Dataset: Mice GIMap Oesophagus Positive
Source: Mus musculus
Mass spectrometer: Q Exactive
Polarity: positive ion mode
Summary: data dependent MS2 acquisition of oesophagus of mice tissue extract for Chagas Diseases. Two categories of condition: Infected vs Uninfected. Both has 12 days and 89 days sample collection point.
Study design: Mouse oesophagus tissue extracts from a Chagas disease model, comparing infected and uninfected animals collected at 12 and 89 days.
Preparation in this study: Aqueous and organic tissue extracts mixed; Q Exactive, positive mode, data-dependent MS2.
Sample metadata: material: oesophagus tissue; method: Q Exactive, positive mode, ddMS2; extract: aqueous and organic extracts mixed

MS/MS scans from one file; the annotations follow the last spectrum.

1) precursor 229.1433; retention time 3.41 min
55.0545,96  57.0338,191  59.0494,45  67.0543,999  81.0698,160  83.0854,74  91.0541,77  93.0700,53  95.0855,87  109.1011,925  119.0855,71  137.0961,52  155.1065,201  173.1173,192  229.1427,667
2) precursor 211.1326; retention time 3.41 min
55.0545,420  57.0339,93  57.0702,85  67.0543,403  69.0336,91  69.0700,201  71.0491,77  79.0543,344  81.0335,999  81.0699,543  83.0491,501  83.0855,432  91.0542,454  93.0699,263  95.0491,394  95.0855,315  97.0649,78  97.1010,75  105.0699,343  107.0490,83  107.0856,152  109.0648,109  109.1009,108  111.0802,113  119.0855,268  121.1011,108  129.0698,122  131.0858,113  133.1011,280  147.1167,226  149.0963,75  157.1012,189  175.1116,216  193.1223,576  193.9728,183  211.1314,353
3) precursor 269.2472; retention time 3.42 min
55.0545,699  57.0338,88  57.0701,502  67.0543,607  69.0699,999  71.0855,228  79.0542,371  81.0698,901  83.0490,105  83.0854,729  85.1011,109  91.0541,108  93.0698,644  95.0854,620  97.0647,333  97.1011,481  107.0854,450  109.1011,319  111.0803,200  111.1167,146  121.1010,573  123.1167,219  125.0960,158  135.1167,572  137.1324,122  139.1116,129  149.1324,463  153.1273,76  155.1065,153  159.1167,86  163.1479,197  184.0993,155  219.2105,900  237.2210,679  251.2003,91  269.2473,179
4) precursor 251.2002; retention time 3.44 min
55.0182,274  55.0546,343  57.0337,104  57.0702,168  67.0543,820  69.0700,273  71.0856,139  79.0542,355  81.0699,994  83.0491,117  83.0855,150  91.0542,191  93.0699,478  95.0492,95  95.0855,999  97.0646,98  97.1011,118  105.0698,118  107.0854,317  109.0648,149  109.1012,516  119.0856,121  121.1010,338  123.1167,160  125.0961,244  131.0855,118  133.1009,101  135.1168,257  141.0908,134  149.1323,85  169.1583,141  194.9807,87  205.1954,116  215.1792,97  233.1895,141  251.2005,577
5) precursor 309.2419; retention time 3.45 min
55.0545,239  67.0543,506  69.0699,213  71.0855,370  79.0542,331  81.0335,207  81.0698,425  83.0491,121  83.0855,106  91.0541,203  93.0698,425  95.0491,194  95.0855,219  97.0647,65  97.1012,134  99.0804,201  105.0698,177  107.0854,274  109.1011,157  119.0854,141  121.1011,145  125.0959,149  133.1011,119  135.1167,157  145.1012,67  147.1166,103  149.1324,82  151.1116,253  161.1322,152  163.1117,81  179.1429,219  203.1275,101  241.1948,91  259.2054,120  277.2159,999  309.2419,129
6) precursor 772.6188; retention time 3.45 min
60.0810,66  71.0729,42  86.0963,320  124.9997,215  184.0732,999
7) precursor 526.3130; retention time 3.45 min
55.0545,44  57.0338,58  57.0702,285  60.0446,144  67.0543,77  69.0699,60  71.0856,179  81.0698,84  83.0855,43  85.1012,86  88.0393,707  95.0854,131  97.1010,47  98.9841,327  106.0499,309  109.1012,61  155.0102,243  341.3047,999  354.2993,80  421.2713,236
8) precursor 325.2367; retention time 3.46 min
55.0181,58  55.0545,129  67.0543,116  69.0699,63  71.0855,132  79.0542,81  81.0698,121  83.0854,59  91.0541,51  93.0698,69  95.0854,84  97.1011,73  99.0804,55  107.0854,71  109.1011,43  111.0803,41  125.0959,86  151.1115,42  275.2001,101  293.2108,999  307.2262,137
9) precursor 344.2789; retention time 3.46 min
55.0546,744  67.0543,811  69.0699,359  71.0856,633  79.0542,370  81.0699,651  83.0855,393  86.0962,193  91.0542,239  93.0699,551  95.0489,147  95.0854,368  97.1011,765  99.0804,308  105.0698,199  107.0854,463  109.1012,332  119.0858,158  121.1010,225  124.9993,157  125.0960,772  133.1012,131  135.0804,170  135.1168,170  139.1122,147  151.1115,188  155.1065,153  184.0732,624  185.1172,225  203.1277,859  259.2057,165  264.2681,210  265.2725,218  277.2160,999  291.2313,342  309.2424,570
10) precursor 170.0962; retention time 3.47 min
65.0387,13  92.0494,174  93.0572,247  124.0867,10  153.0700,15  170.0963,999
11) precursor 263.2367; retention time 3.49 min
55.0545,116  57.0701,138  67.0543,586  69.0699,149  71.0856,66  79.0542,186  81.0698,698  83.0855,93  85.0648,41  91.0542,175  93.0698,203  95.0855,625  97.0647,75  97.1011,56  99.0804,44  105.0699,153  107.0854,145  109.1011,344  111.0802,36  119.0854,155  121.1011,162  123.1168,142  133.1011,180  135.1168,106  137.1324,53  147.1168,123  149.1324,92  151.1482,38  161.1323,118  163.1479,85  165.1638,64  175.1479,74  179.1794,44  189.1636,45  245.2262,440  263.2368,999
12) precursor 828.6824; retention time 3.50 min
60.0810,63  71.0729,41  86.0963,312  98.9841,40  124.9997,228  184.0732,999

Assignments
1 (229.1433): Ion formula C12H21O4+; adduct and structure open.
Assigned peaks: m/z 229.1427 precursor; m/z 173.1173 C9H17O3+; m/z 155.1065 C9H15O2+; m/z 137.0961 C9H13O+; m/z 119.0855 C9H11+; m/z 109.1011 C8H13+; m/z 95.0855 C7H11+; m/z 93.0700 C7H9+; m/z 91.0541 C7H7+; m/z 83.0854 C6H11+; m/z 81.0698 C6H9+; m/z 67.0543 C5H7+; m/z 59.0494 C3H7O+; m/z 57.0338 C3H5O+; m/z 55.0545 C4H7+
2 (211.1326): Ion formula C12H19O3+; adduct and structure open.
Assigned peaks: m/z 211.1314 precursor; m/z 193.1223 C12H17O2+; m/z 175.1116 C12H15O+; m/z 157.1012 C12H13+; m/z 149.0963 C10H13O+; m/z 147.1167 C11H15+; m/z 133.1011 C10H13+; m/z 131.0858 C10H11+; m/z 129.0698 C10H9+; m/z 119.0855 C9H11+; m/z 111.0802 C7H11O+; m/z 109.1009 C8H13+; m/z 109.0648 C7H9O+; m/z 107.0856 C8H11+; m/z 107.0490 C7H7O+; m/z 105.0699 C8H9+; m/z 97.1010 C7H13+; m/z 97.0649 C6H9O+; m/z 95.0855 C7H11+; m/z 95.0491 C6H7O+; m/z 93.0699 C7H9+; m/z 91.0542 C7H7+; m/z 83.0855 C6H11+; m/z 83.0491 C5H7O+; m/z 81.0699 C6H9+; m/z 81.0335 C5H5O+; m/z 79.0543 C6H7+; m/z 71.0491 C4H7O+; m/z 69.0700 C5H9+; m/z 69.0336 C4H5O+; m/z 67.0543 C5H7+; m/z 57.0702 C4H9+; m/z 57.0339 C3H5O+; m/z 55.0545 C4H7+
Possible structures for C12H18O3 [M+H]+ (probability): 0.47 2-furan-octanoic acid, O=C(O)CCCCCCCc1ccco1; 0.53 other
3 (269.2472): Ion formula C17H33O2+; adduct and structure open. Class: Fatty Acyls. Estimated probability 1.00.
Assigned peaks: m/z 269.2473 precursor; m/z 237.2210 C16H29O+; m/z 219.2105 C16H27+; m/z 155.1065 C9H15O2+; m/z 153.1273 C10H17O+; m/z 139.1116 C9H15O+; m/z 137.1324 C10H17+; m/z 135.1167 C10H15+; m/z 125.0960 C8H13O+; m/z 123.1167 C9H15+; m/z 111.1167 C8H15+; m/z 111.0803 C7H11O+; m/z 109.1011 C8H13+; m/z 107.0854 C8H11+; m/z 97.1011 C7H13+; m/z 97.0647 C6H9O+; m/z 95.0854 C7H11+; m/z 93.0698 C7H9+; m/z 91.0541 C7H7+; m/z 85.1011 C6H13+; m/z 83.0854 C6H11+; m/z 83.0490 C5H7O+; m/z 81.0698 C6H9+; m/z 79.0542 C6H7+; m/z 71.0855 C5H11+; m/z 69.0699 C5H9+; m/z 67.0543 C5H7+; m/z 57.0701 C4H9+; m/z 57.0338 C3H5O+; m/z 55.0545 C4H7+
Possible structures for C17H34O3 [M+H-H2O]+ (probability): 0.07 methyl 7-hydroxyhexadecanoate, CCCCCCCCCC(O)CCCCCC(=O)OC; 0.07 methyl 10-hydroxyhexadecanoate, CCCCCCC(O)CCCCCCCCC(=O)OC; 0.06 methyl 8-hydroxyhexadecanoate, CCCCCCCCC(O)CCCCCCC(=O)OC; 0.05 methyl 6-hydroxyhexadecanoate, CCCCCCCCCCC(O)CCCCC(=O)OC; 0.03 methyl 9-hydroxyhexadecanoate, CCCCCCCC(O)CCCCCCCC(=O)OC; 0.72 other
4 (251.2002): Ion formula C16H27O2+; adduct and structure open. Class: Fatty Acyls.
Assigned peaks: m/z 251.2005 precursor; m/z 233.1895 C16H25O+; m/z 215.1792 C16H23+; m/z 205.1954 C15H25+; m/z 169.1583 C11H21O+; m/z 149.1323 C11H17+; m/z 141.0908 C8H13O2+; m/z 135.1168 C10H15+; m/z 133.1009 C10H13+; m/z 131.0855 C10H11+; m/z 125.0961 C8H13O+; m/z 123.1167 C9H15+; m/z 119.0856 C9H11+; m/z 109.1012 C8H13+; m/z 109.0648 C7H9O+; m/z 107.0854 C8H11+; m/z 105.0698 C8H9+; m/z 97.1011 C7H13+; m/z 97.0646 C6H9O+; m/z 95.0855 C7H11+; m/z 95.0492 C6H7O+; m/z 93.0699 C7H9+; m/z 91.0542 C7H7+; m/z 83.0855 C6H11+; m/z 83.0491 C5H7O+; m/z 81.0699 C6H9+; m/z 79.0542 C6H7+; m/z 71.0856 C5H11+; m/z 69.0700 C5H9+; m/z 67.0543 C5H7+; m/z 57.0702 C4H9+; m/z 57.0337 C3H5O+; m/z 55.0546 C4H7+; m/z 55.0182 C3H3O+
5 (309.2419): Ion formula C19H33O3+; adduct and structure open. Estimated probability 1.00.
Assigned peaks: m/z 309.2419 precursor; m/z 277.2159 C18H29O2+; m/z 259.2054 C18H27O+; m/z 241.1948 C18H25+; m/z 179.1429 C12H19O+; m/z 163.1117 C11H15O+; m/z 161.1322 C12H17+; m/z 151.1116 C10H15O+; m/z 149.1324 C11H17+; m/z 147.1166 C11H15+; m/z 145.1012 C11H13+; m/z 135.1167 C10H15+; m/z 133.1011 C10H13+; m/z 125.0959 C8H13O+; m/z 119.0854 C9H11+; m/z 109.1011 C8H13+; m/z 107.0854 C8H11+; m/z 105.0698 C8H9+; m/z 99.0804 C6H11O+; m/z 97.1012 C7H13+; m/z 97.0647 C6H9O+; m/z 95.0855 C7H11+; m/z 95.0491 C6H7O+; m/z 93.0698 C7H9+; m/z 91.0541 C7H7+; m/z 83.0855 C6H11+; m/z 83.0491 C5H7O+; m/z 81.0698 C6H9+; m/z 81.0335 C5H5O+; m/z 79.0542 C6H7+; m/z 71.0855 C5H11+; m/z 69.0699 C5H9+; m/z 67.0543 C5H7+; m/z 55.0545 C4H7+
6 (772.6188): Lipid: PC O-36:2 (C44H86NO7P, [M+H]+).
Assigned peaks: m/z 184.0732 C5H15NO4P+; m/z 124.9997 C2H6O4P+; m/z 86.0963 C5H12N+; m/z 60.0810 C3H10N+
7 (526.3130): [M+H]+ of LPS 18:0, C24H48NO9P. Estimated probability 0.95.
Assigned peaks: m/z 421.2713 C21H42O6P+; m/z 354.2993 C21H40NO3+; m/z 341.3047 C21H41O3+; m/z 155.0102 C3H8O5P+; m/z 109.1012 C8H13+; m/z 106.0499 C3H8NO3+; m/z 98.9841 H4O4P+; m/z 97.1010 C7H13+; m/z 95.0854 C7H11+; m/z 88.0393 C3H6NO2+; m/z 85.1012 C6H13+; m/z 83.0855 C6H11+; m/z 81.0698 C6H9+; m/z 71.0856 C5H11+; m/z 69.0699 C5H9+; m/z 67.0543 C5H7+; m/z 60.0446 C2H6NO+; m/z 57.0702 C4H9+; m/z 57.0338 C3H5O+; m/z 55.0545 C4H7+
8 (325.2367): Ion formula C19H33O4+; adduct and structure open. Estimated probability 1.00.
Assigned peaks: m/z 307.2262 C19H31O3+; m/z 293.2108 C18H29O3+; m/z 275.2001 C18H27O2+; m/z 151.1115 C10H15O+; m/z 125.0959 C8H13O+; m/z 111.0803 C7H11O+; m/z 109.1011 C8H13+; m/z 107.0854 C8H11+; m/z 99.0804 C6H11O+; m/z 97.1011 C7H13+; m/z 95.0854 C7H11+; m/z 93.0698 C7H9+; m/z 91.0541 C7H7+; m/z 83.0854 C6H11+; m/z 81.0698 C6H9+; m/z 79.0542 C6H7+; m/z 71.0855 C5H11+; m/z 69.0699 C5H9+; m/z 67.0543 C5H7+; m/z 55.0545 C4H7+; m/z 55.0181 C3H3O+
9 (344.2789): The ion is best explained as C19H38NO4+.
Assigned peaks: m/z 309.2424 C19H33O3+; m/z 291.2313 C19H31O2+; m/z 277.2160 C18H29O2+; m/z 264.2681 C18H34N+; m/z 259.2057 C18H27O+; m/z 203.1277 C10H19O4+; m/z 185.1172 C10H17O3+; m/z 155.1065 C9H15O2+; m/z 151.1115 C10H15O+; m/z 139.1122 C9H15O+; m/z 135.1168 C10H15+; m/z 135.0804 C9H11O+; m/z 133.1012 C10H13+; m/z 125.0960 C8H13O+; m/z 119.0858 C9H11+; m/z 109.1012 C8H13+; m/z 107.0854 C8H11+; m/z 105.0698 C8H9+; m/z 99.0804 C6H11O+; m/z 97.1011 C7H13+; m/z 95.0854 C7H11+; m/z 95.0489 C6H7O+; m/z 93.0699 C7H9+; m/z 91.0542 C7H7+; m/z 86.0962 C5H12N+; m/z 83.0855 C6H11+; m/z 81.0699 C6H9+; m/z 79.0542 C6H7+; m/z 71.0856 C5H11+; m/z 69.0699 C5H9+; m/z 67.0543 C5H7+; m/z 55.0546 C4H7+
10 (170.0962): Ion formula C12H12N+; adduct and structure open. Class: Benzene and substituted derivatives.
Assigned peaks: m/z 170.0963 precursor; m/z 153.0700 C12H9+; m/z 93.0572 C6H7N+•; m/z 92.0494 C6H6N+; m/z 65.0387 C5H5+
11 (263.2367): Ion formula C18H31O+; adduct and structure open. Class: Fatty Acyls. Estimated probability 1.00.
Assigned peaks: m/z 263.2368 precursor; m/z 245.2262 C18H29+; m/z 189.1636 C14H21+; m/z 179.1794 C13H23+; m/z 175.1479 C13H19+; m/z 165.1638 C12H21+; m/z 163.1479 C12H19+; m/z 161.1323 C12H17+; m/z 151.1482 C11H19+; m/z 149.1324 C11H17+; m/z 147.1168 C11H15+; m/z 137.1324 C10H17+; m/z 135.1168 C10H15+; m/z 133.1011 C10H13+; m/z 123.1168 C9H15+; m/z 119.0854 C9H11+; m/z 111.0802 C7H11O+; m/z 109.1011 C8H13+; m/z 107.0854 C8H11+; m/z 105.0699 C8H9+; m/z 99.0804 C6H11O+; m/z 97.1011 C7H13+; m/z 97.0647 C6H9O+; m/z 95.0855 C7H11+; m/z 93.0698 C7H9+; m/z 91.0542 C7H7+; m/z 85.0648 C5H9O+; m/z 83.0855 C6H11+; m/z 81.0698 C6H9+; m/z 79.0542 C6H7+; m/z 71.0856 C5H11+; m/z 69.0699 C5H9+; m/z 67.0543 C5H7+; m/z 57.0701 C4H9+; m/z 55.0545 C4H7+
12 (828.6824): Lipid: PC O-40:2 (C48H94NO7P, [M+H]+). Only the total of carbons and double bonds is known.
Assigned peaks: m/z 184.0732 C5H15NO4P+; m/z 124.9997 C2H6O4P+; m/z 98.9841 H4O4P+; m/z 86.0963 C5H12N+; m/z 60.0810 C3H10N+
